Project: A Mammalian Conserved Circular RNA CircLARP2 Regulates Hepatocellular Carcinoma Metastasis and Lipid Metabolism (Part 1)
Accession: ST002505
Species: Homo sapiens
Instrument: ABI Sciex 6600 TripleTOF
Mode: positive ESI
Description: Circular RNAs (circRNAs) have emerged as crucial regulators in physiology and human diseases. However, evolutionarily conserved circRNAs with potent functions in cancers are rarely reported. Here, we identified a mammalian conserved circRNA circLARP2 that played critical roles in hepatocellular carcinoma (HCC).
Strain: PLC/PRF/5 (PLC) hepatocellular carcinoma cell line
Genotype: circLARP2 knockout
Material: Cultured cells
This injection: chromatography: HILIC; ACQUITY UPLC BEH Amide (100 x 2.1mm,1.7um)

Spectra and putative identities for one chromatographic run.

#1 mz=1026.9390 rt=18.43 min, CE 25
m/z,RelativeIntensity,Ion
81.070,33.4,C6H9+
95.086,41.3,C7H11+
109.101,30.8,C8H13+
615.534,38.4,C40H71O4+
629.548,37.0,
643.564,51.4,
687.628,47.8,C45H83O4+
701.642,60.4,
715.658,54.0,C47H87O4+
727.659,100.0,C48H87O4+
Interpretation: Likely formula C66H120O6 ([M+NH4]+, ion C66H124NO6+). Class: Glycerolipids. (p = 0.94)

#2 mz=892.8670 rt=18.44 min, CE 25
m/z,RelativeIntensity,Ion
85.102,42.9,C6H13+
97.101,6.9,C7H13+
99.117,10.4,C7H15+
537.523,11.5,C35H69O3+
565.555,32.1,
577.518,7.4,
591.572,10.4,
593.585,28.4,
605.548,21.4,
619.601,100.0,C41H79O3+
Interpretation: C57H110O5, [M+NH4]+: TG O-54:1 or an isomer (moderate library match). (ether triacylglycerol)

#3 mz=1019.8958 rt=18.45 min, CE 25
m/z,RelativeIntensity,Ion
95.086,1.0,C7H11+
603.533,2.2,
625.515,4.2,C39H70NaO4+
631.563,0.9,C39H76NaO4+
653.547,1.8,C41H74NaO4+
687.628,0.9,
709.610,1.9,C45H82NaO4+
715.658,3.4,
737.640,7.0,C47H86NaO4+
1019.895,100.0,precursor
Interpretation: Likely formula C65H120O6 ([M+Na]+, ion C65H120NaO6+). Class: Glycerolipids. (p = 0.96)

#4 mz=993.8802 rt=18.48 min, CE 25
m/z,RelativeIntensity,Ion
95.086,1.1,C7H11+
577.518,1.0,
599.501,2.0,C37H68NaO4+
603.534,1.7,
625.515,3.1,
627.530,1.0,
689.643,3.9,
711.625,5.9,C45H84NaO4+
737.642,1.6,C47H86NaO4+
993.879,100.0,precursor
Interpretation: Ion formula probably C63H118NaO6+.

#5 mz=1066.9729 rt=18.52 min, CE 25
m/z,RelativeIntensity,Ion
81.070,35.5,C6H9+
95.086,47.0,C7H11+
109.101,28.7,C8H13+
655.564,59.9,C43H75O4+
657.580,35.0,C43H77O4+
683.596,38.5,C45H79O4+
687.628,36.9,C45H83O4+
713.642,47.8,
715.659,58.0,C47H87O4+
767.689,100.0,C51H91O4+
Interpretation: Likely formula C69H124O6 ([M+NH4]+, ion C69H128NO6+). Class: Glycerolipids. (p = 0.93)

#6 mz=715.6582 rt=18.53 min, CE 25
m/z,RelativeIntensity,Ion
81.070,9.8,C6H9+
83.086,10.6,C6H11+
95.086,12.7,C7H11+
97.101,10.5,C7H13+
109.101,8.5,C8H13+
111.117,5.1,C8H15+
121.101,5.2,C9H13+
135.117,5.5,C10H15+
377.377,6.4,C26H49O+
715.658,100.0,precursor
Interpretation: Ion formula C47H87O4+; adduct and structure open. Class: Glycerolipids. (p = 0.97)

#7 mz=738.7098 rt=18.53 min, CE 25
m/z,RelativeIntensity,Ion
81.070,8.4,C6H9+
95.086,10.9,C7H11+
109.101,9.5,C8H13+
135.117,8.9,C10H15+
147.116,13.5,C11H15+
161.132,13.2,C12H17+
175.148,9.0,C13H19+
369.351,100.0,C27H45+
439.379,8.0,
521.454,6.6,
Interpretation: [M+NH4]+ of CE 23:1, C50H88O2 (rule-based lipid annotation).

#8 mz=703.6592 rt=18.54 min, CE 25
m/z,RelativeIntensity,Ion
81.070,10.3,C6H9+
83.086,10.2,C6H11+
85.102,5.9,C6H13+
95.086,14.9,C7H11+
97.101,10.9,C7H13+
109.101,10.2,C8H13+
111.117,5.6,C8H15+
123.117,5.5,C9H15+
184.073,5.2,C9H12O4+•
703.658,100.0,precursor
Interpretation: Precursor ion composition C46H87O4+; no structure assigned.

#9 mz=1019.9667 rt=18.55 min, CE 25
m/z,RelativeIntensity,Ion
95.086,24.7,C7H11+
603.533,25.4,C34H71N2O6+
623.500,22.6,
625.516,58.0,C36H69N2O6+
651.529,37.1,
653.545,24.1,C38H73N2O6+
709.610,23.7,C42H81N2O6+
711.625,29.4,C42H83N2O6+
715.659,59.1,
737.640,100.0,C44H85N2O6+
Interpretation: Ion formula C64H127N2O6+; adduct and structure open. Another ion of the same compound would help confirm this. (p = 0.95)

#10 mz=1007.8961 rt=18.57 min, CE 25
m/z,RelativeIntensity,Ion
95.086,1.0,C7H11+
603.533,1.0,
613.515,0.8,
625.514,2.0,
627.526,0.8,
639.532,1.3,C40H72NaO4+
703.658,2.5,
711.623,1.3,
725.640,4.4,C46H86NaO4+
1007.895,100.0,precursor
Interpretation: Likely formula C64H120O6 ([M+Na]+, ion C64H120NaO6+). Class: Glycerolipids. (p = 0.90)

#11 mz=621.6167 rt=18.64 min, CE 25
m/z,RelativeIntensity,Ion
83.086,5.7,C6H11+
85.102,97.2,C6H13+
95.085,6.7,C7H11+
97.101,5.9,C7H13+
99.117,14.8,C7H15+
109.102,5.5,C8H13+
113.132,9.7,C8H17+
127.148,6.2,C9H19+
141.164,6.5,C10H21+
621.621,100.0,precursor
Interpretation: Level 4: C41H81O3+.

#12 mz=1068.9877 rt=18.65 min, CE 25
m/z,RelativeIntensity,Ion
81.070,26.1,C6H9+
95.086,27.4,C7H11+
109.101,21.3,C8H13+
657.580,73.2,C43H77O4+
659.596,29.1,C43H79O4+
685.612,52.6,C45H81O4+
687.627,49.3,C45H83O4+
713.643,29.2,C47H85O4+
715.658,82.4,
769.705,100.0,C51H93O4+
Interpretation: Likely formula C69H126O6 ([M+NH4]+, ion C69H130NO6+). Class: Glycerolipids. (p = 0.96)

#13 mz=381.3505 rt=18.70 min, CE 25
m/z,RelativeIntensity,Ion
95.086,15.6,C7H11+
109.101,17.1,C8H13+
149.132,8.8,C11H17+
189.163,10.9,C14H21+
191.179,8.4,C14H23+
203.179,11.4,C15H23+
229.195,12.3,C17H25+
299.273,22.8,C22H35+ (C6H10 lost)
311.273,17.4,C23H35+ (C5H10 lost)
381.352,100.0,precursor
Interpretation: Ion formula C28H45+; adduct and structure open. Class: Steroids and steroid derivatives. (p = 0.98)

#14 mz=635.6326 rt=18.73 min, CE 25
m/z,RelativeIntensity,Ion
81.070,13.8,C6H9+
83.086,13.6,C6H11+
85.102,100.0,C6H13+
95.086,21.3,C7H11+
97.101,13.7,C7H13+
99.117,15.9,C7H15+
109.101,16.0,C8H13+
111.117,7.6,C8H15+
113.133,9.0,C8H17+
123.117,8.5,C9H15+
Interpretation: Formula only (level 4): C42H82O3, [M+H]+.

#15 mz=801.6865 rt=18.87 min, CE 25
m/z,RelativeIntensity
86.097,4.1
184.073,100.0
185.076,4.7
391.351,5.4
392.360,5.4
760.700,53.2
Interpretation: No annotation.

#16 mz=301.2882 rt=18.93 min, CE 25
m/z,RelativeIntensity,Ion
95.086,7.2,C7H11+
107.086,3.8,C8H11+
109.101,6.5,C8H13+
147.117,5.4,C11H15+
149.132,4.4,C11H17+
161.132,4.4,C12H17+
175.148,5.5,C13H19+
189.163,20.3,C14H21+
205.195,5.2,C15H25+ (C7H12 lost)
301.288,100.0,precursor
Interpretation: Ion formula C22H37+; adduct and structure open. (p = 0.97)

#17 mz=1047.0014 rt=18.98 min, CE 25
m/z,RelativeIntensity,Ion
95.086,22.9,C7H11+
633.580,57.2,C41H77O4+
661.611,100.0,C43H81O4+
663.627,68.1,C43H83O4+
689.643,30.8,C45H85O4+
691.659,22.2,C45H87O4+
717.674,30.8,C47H89O4+
745.705,17.6,C49H93O4+
747.720,41.6,
773.736,63.0,C51H97O4+
Interpretation: Ion formula probably C67H132NO6+.

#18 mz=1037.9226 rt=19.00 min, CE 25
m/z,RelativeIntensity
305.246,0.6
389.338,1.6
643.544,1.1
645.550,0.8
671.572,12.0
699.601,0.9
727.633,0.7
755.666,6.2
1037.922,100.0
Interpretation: No confident match or formula.

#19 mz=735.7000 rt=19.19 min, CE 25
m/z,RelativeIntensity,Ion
95.086,18.4,C7H11+
109.101,14.9,C8H13+
135.117,15.8,C10H15+
149.132,16.6,C11H17+
161.132,20.6,C12H17+
175.148,16.4,C13H19+
184.073,16.1,
201.163,15.7,C15H21+
367.335,22.2,C27H43+
735.700,100.0,precursor
Interpretation: The ion is best explained as C51H91O2+.

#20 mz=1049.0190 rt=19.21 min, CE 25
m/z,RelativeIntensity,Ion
81.070,6.2,C6H9+
85.102,6.4,C6H13+
95.086,8.4,C7H11+
97.101,7.3,C7H13+
109.101,7.1,C8H13+
635.595,18.6,
663.627,100.0,C43H83O4+
691.661,12.8,C45H87O4+
775.752,40.2,C51H99O4+
803.782,5.8,
Interpretation: Ion formula probably C67H134NO6+.
